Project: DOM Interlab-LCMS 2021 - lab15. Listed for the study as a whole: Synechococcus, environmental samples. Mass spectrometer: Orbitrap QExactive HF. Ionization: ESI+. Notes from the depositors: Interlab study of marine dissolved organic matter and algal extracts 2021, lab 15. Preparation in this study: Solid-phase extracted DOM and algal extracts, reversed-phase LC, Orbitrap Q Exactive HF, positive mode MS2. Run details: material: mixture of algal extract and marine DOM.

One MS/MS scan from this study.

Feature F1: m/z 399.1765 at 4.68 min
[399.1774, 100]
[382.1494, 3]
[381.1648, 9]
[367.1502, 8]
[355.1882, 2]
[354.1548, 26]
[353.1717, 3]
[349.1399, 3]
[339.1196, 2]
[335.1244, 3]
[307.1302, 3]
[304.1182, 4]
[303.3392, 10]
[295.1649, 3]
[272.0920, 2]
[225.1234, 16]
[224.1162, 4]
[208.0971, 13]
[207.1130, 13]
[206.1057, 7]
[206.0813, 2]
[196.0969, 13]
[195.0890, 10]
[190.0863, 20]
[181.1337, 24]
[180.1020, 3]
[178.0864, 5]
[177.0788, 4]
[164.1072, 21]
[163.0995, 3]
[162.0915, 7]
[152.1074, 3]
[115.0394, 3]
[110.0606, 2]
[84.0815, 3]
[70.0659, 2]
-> Ion formula probably C18H27N2O8+.
Peaks:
  399.1774 = precursor
  382.1494 = C18H24NO8+ loss of NH3
  381.1648 = C18H25N2O7+ loss of H2O
  367.1502 = C17H23N2O7+ loss of CH4O
  355.1882 = C17H27N2O6+ loss of CO2
  354.1548 = C17H24NO7+ loss of CH3NO
  353.1717 = C17H25N2O6+ loss of CH2O2
  349.1399 = C17H21N2O6+ loss of CH6O2
  339.1196 = C15H19N2O7+ loss of C3H8O
  335.1244 = C16H19N2O6+ loss of C2H8O2
  307.1302 = C15H19N2O5+ loss of C3H8O3
  304.1182 = C16H18NO5+ loss of C2H9NO3
  295.1649 = C15H23N2O4+
  272.0920 = C15H14NO4+
  225.1234 = C11H17N2O3+
  224.1162 = C11H16N2O3+•
  208.0971 = C11H14NO3+
  207.1130 = C11H15N2O2+
  206.1057 = C11H14N2O2+•
  206.0813 = C11H12NO3+
  196.0969 = C10H14NO3+
  195.0890 = C10H13NO3+•
  190.0863 = C11H12NO2+
  181.1337 = C10H17N2O+
  180.1020 = C10H14NO2+
  178.0864 = C10H12NO2+
  177.0788 = C10H11NO2+•
  164.1072 = C10H14NO+
  163.0995 = C10H13NO+•
  162.0915 = C10H12NO+
  152.1074 = C9H14NO+
  115.0394 = C5H7O3+
  110.0606 = C6H8NO+
  84.0815 = C5H10N+
  70.0659 = C4H8N+
